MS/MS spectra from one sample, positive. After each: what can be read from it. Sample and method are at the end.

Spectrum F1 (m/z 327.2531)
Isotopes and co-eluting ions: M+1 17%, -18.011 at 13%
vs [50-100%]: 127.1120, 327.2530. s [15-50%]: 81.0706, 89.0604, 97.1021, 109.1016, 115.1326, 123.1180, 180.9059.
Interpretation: C19H35O4+; most likely C19H34O4 as [M+H]+. No structure assigned. It comes off at 6.9 min. Collision energy 25.
Assigned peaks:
- 81.0706 = C6H9+
- 97.1021 = C7H13+
- 109.1016 = C8H13+
- 123.1180 = C9H15+
- 127.1120 = C8H15O+
- 327.2530 = precursor

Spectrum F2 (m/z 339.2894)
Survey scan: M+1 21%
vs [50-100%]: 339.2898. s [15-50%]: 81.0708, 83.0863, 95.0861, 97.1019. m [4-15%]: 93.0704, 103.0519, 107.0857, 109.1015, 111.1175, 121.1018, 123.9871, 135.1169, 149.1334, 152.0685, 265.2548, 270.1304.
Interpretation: The ion is C21H39O3+. Class: Glycerolipids. Possibly formed in the source. It comes off at 7.0 min. Collision energy 25.
Assigned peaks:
- 81.0708 = C6H9+
- 83.0863 = C6H11+
- 93.0704 = C7H9+
- 95.0861 = C7H11+
- 97.1019 = C7H13+
- 107.0857 = C8H11+
- 109.1015 = C8H13+
- 111.1175 = C8H15+
- 121.1018 = C9H13+
- 135.1169 = C10H15+
- 149.1334 = C11H17+
- 265.2548 = C18H33O+
- 339.2898 = precursor

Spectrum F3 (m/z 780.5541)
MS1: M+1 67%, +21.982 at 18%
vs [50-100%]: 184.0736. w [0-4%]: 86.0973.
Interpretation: C44H79NO8P+; most likely C44H78NO8P as [M+H]+. No structure assigned. Class: Glycerophospholipids. It comes off at 7.2 min. Collision energy 25.
Assigned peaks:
- 184.0736 = C5H15NO4P+

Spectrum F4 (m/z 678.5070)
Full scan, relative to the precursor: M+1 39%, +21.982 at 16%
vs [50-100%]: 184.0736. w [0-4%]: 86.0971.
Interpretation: C36H73NO8P+; most likely C36H72NO8P as [M+H]+. No structure assigned. Class: Glycerophospholipids. It comes off at 7.2 min. Collision energy 25.
Assigned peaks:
- 184.0736 = C5H15NO4P+

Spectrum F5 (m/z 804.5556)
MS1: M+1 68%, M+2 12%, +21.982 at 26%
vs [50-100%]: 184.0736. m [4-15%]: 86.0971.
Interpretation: C46H79NO8P+; most likely C46H78NO8P as [M+H]+. No structure assigned. Class: Glycerophospholipids. It comes off at 6.9 min. Collision energy 25.
Assigned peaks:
- 86.0971 = C5H12N+
- 184.0736 = C5H15NO4P+

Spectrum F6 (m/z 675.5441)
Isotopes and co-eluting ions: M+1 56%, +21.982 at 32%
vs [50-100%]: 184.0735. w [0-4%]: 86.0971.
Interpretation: C37H76N2O6P+; most likely C37H75N2O6P as [M+H]+. No structure assigned. It comes off at 7.0 min. Collision energy 25.
Assigned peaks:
- 184.0735 = C5H15NO4P+

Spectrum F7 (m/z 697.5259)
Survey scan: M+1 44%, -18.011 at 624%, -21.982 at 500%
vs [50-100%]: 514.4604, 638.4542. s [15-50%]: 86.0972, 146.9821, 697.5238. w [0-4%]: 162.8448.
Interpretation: Lipid SM 32:1;O2 (C37H75N2O6P, [M+Na]+); chains and positions are not fixed. It comes off at 6.9 min. Collision energy 25.
Assigned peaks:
- 86.0972 = C5H12N+
- 146.9821 = C2H5NaO4P+
- 514.4604 = C32H61NNaO2+
- 638.4542 = C34H66NNaO6P+
- 697.5238 = precursor

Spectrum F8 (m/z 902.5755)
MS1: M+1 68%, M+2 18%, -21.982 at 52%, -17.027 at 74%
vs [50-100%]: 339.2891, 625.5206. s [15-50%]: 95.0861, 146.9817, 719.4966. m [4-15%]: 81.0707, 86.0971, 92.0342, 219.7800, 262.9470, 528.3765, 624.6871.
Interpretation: C47H85NO13P+; most likely C47H81O13P as [M+NH4]+. No structure assigned. Class: Glycerophospholipids. It comes off at 7.1 min. Collision energy 25.
Assigned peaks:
- 81.0707 = C6H9+
- 95.0861 = C7H11+
- 528.3765 = C25H54NO10+

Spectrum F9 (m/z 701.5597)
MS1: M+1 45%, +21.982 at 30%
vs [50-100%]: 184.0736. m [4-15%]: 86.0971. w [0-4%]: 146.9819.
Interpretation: C39H78N2O6P+; most likely C39H77N2O6P as [M+H]+. No structure assigned. Class: Sphingolipids. It comes off at 7.1 min. Collision energy 25.
Assigned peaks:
- 86.0971 = C5H12N+
- 184.0736 = C5H15NO4P+

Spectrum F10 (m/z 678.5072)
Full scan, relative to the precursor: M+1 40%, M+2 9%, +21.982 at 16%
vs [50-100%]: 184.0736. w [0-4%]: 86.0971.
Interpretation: C36H73NO8P+; most likely C36H72NO8P as [M+H]+. No structure assigned. Class: Glycerophospholipids. It comes off at 7.1 min. Collision energy 25.
Assigned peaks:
- 184.0736 = C5H15NO4P+

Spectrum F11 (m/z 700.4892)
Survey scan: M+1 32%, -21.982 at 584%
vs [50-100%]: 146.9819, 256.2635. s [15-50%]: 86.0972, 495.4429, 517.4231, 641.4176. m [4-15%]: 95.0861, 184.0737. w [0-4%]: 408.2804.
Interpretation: Lipid PC 28:0 (C36H72NO8P, [M+Na]+); chains and positions are not fixed. It comes off at 7.2 min. Collision energy 25.
Assigned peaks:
- 86.0972 = C5H12N+
- 95.0861 = C7H11+
- 146.9819 = C2H5NaO4P+
- 495.4429 = C31H59O4+
- 641.4176 = C33H63NaO8P+

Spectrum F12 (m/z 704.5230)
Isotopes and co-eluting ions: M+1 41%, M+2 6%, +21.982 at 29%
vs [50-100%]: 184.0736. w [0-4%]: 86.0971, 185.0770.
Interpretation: Level 3: PC 30:1 | C38H74NO8P | [M+H]+. It comes off at 7.0 min. Collision energy 25.
Assigned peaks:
- 184.0736 = C5H15NO4P+

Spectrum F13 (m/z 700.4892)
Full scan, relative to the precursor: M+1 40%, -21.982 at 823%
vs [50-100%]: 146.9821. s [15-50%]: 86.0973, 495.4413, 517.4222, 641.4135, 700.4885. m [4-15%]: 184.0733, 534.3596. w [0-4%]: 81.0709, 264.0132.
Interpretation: Lipid PC 28:0 (C36H72NO8P, [M+Na]+), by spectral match. (phosphatidylcholine). It comes off at 6.9 min. Collision energy 25.
Assigned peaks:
- 86.0973 = C5H12N+
- 146.9821 = C2H5NaO4P+
- 495.4413 = C29H60NaO4+
- 700.4885 = precursor

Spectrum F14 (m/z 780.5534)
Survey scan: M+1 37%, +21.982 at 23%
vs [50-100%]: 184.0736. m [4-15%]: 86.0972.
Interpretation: PC 36:5, C44H78NO8P, [M+H]+; phosphatidylcholine by its class-specific fragments. It comes off at 7.1 min. Collision energy 25.
Assigned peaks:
- 86.0972 = C5H12N+
- 184.0736 = C5H15NO4P+

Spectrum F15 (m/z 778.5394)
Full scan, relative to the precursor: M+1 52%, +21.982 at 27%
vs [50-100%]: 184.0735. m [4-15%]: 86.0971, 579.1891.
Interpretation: Level 3: PC 36:6 | C44H76NO8P | [M+H]+. Only the total of carbons and double bonds is known. It comes off at 7.1 min. Collision energy 25.
Assigned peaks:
- 86.0971 = C5H12N+
- 184.0735 = C5H15NO4P+

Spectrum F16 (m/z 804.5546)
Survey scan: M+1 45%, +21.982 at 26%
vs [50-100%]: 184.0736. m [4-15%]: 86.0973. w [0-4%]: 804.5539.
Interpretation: C46H79NO8P+; most likely C46H78NO8P as [M+H]+. No structure assigned. Class: Glycerophospholipids. It comes off at 7.2 min. Collision energy 25.
Assigned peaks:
- 86.0973 = C5H12N+
- 184.0736 = C5H15NO4P+
- 804.5539 = precursor

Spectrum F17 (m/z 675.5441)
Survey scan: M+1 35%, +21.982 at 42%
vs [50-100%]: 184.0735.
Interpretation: Fragments are those of a sphingomyelin. Mass fits SM 32:1;O2, C37H75N2O6P, as [M+H]+. It comes off at 7.1 min. Collision energy 25.
Assigned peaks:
- 184.0735 = C5H15NO4P+

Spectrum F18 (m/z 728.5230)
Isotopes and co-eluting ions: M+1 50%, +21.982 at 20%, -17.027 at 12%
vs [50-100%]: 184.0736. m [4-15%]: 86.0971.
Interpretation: PC 32:3, C40H74NO8P, [M+H]+; phosphatidylcholine by its class-specific fragments. It comes off at 6.9 min. Collision energy 25.
Assigned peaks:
- 86.0971 = C5H12N+
- 184.0736 = C5H15NO4P+

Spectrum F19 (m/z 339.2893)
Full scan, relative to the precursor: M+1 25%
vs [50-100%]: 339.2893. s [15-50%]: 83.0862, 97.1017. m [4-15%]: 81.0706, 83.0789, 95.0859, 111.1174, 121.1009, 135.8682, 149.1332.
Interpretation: The ion is C21H39O3+. Class: Glycerolipids. Possibly formed in the source. It comes off at 7.2 min. Collision energy 25.
Assigned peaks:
- 81.0706 = C6H9+
- 83.0862 = C6H11+
- 95.0859 = C7H11+
- 97.1017 = C7H13+
- 111.1174 = C8H15+
- 121.1009 = C9H13+
- 149.1332 = C11H17+
- 339.2893 = precursor

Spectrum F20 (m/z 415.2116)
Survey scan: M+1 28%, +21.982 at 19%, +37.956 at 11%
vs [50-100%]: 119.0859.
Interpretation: The ion is C24H31O6+. It comes off at 7.0 min. Collision energy 25.
Assigned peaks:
- 119.0859 = C9H11+
Ranked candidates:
- 30% Schizandrin, COc1cc2c(c(OC)c1OC)-c1c(cc(OC)c(OC)c1OC)CC(C)(O)C(C)C2 as [M+H-H2O]+
- 6% Dimethyldibenzylidene sorbitol, Cc1ccc(C2OC3COC(c4ccc(C)c(C)c4)OC3C(C(O)CO)O2)cc1C as [M+H]+
- 4% CCc1ccc(C2OC3COC(c4ccc(CC)cc4)OC3C(C(O)CO)O2)cc1 as [M+H]+
- 60% not listed

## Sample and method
Source: Homo sapiens
Instrument: Thermo Q Exactive Orbitrap
This injection: medium: DMEM with 10% fetal bovine serum; extract: methanol-chloroform lipid extraction; material: renal cancer cells; method: positive ion mode; strain: RCC4; genotype: STBD1 knockdown (shSTBD1)
Study: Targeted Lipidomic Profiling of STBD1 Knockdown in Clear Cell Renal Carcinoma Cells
